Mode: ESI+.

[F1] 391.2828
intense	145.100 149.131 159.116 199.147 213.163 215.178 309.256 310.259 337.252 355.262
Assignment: [M+H]+ of 12-Ketolithocholic acid (C24H38O4); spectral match. C(=O)(O)CCC(C)C1CCC2C3CCC4CC(O)CCC4(C)C3CC(=O)C12C. RT = 6.3 min.
Fragment ions: 355.262 C24H35O2+ loss of 2 H2O; 337.252 C24H33O+ loss of 3 H2O; 309.256 C23H33+ loss of CH6O4; 215.178 C16H23+; 213.163 C16H21+; 199.147 C15H19+; 159.116 C12H15+; 145.100 C11H13+

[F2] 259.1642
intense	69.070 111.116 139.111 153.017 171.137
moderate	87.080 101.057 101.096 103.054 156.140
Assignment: Ion C12H23N2O4+, likely [M+H]+ of C12H22N2O4; structure open. RT = 5.9 min.
Fragment ions: 171.137 C10H19O2+ loss of C2H4N2O2; 139.111 C9H15O+; 111.116 C8H15+; 103.054 C8H7+; 101.096 C6H13O+; 87.080 C5H11O+; 69.070 C5H9+

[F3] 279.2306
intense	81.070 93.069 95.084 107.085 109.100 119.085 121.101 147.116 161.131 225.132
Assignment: Composition C18H31O2+; not identified further. RT = 6.2 min.
Fragment ions: 161.131 C12H17+; 147.116 C11H15+; 121.101 C9H13+; 119.085 C9H11+; 109.100 C8H13+; 107.085 C8H11+; 95.084 C7H11+; 93.069 C7H9+; 81.070 C6H9+

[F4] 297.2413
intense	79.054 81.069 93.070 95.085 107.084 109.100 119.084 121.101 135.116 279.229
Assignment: Composition C18H33O3+; not identified further. RT = 6.2 min.
Fragment ions: 279.229 C18H31O2+ loss of H2O; 135.116 C10H15+; 121.101 C9H13+; 119.084 C9H11+; 109.100 C8H13+; 95.085 C7H11+; 93.070 C7H9+; 81.069 C6H9+; 79.054 C6H7+

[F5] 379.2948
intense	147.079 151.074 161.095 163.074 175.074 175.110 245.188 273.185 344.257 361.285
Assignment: Ion formula probably C22H39N2O3+. RT = 5.6 min.
Fragment ions: 361.285 C22H37N2O2+ loss of H2O; 344.257 C22H34NO2+ loss of H2O + NH3; 245.188 C17H25O+; 175.110 C12H15O+; 175.074 C11H11O2+; 163.074 C10H11O2+; 161.095 C11H13O+; 151.074 C9H11O2+; 147.079 C10H11O+

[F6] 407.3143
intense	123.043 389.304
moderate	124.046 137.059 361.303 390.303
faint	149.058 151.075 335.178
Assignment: Ion C25H43O4+, likely [M+H]+ of C25H42O4; structure open. RT = 8.2 min.
Fragment ions: 389.304 C25H41O3+ loss of H2O; 151.075 C9H11O2+; 137.059 C8H9O2+; 123.043 C7H7O2+

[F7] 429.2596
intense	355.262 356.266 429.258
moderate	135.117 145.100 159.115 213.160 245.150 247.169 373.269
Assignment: Level 3: related to the [M+Na]+ ion of 3a,4b,7a-trihydroxy-5b-cholanoic acid, CC(CCC(=O)O)C1CCC2C3C(O)CC4C(O)C(O)CCC4(C)C3CCC12C, with -H2 (-2.0157 Da). That gives C24H38O5 ([M+Na]+). Treat the relationship as a lead only. RT = 5.9 min.
Fragment ions: 429.258 C24H38NaO5+ precursor; 373.269 C22H38NaO3+ loss of C2O2; 355.262 C24H35O2+ loss of H3NaO3; 247.169 C16H23O2+; 245.150 C14H22NaO2+; 159.115 C12H15+; 145.100 C11H13+

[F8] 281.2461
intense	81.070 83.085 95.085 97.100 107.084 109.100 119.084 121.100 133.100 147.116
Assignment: Composition C18H33O2+; not identified further. RT = 7.2 min.
Fragment ions: 147.116 C11H15+; 133.100 C10H13+; 121.100 C9H13+; 119.084 C9H11+; 109.100 C8H13+; 107.084 C8H11+; 97.100 C7H13+; 95.085 C7H11+; 83.085 C6H11+; 81.070 C6H9+

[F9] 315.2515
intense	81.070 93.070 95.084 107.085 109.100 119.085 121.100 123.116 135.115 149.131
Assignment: Ion C18H35O4+, likely [M+H]+ of C18H34O4; structure open. RT = 6.3 min.
Fragment ions: 149.131 C11H17+; 135.115 C10H15+; 123.116 C9H15+; 121.100 C9H13+; 119.085 C9H11+; 109.100 C8H13+; 107.085 C8H11+; 95.084 C7H11+; 93.070 C7H9+; 81.070 C6H9+
Candidates for C18H34O4 [M+H]+, with the chance of each: 18-hydroxy-(9,10)-epoxy-octadecanoate, O=C(O)CCCCCCCC1OC1CCCCCCCCO (11%); none of these (89%)

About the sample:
Organism: Rattus norvegicus
Instrument: impact
Preparation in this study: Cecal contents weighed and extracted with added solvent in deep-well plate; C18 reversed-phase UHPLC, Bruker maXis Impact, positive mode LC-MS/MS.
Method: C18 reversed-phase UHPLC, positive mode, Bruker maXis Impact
Material: cecal content
MassIVE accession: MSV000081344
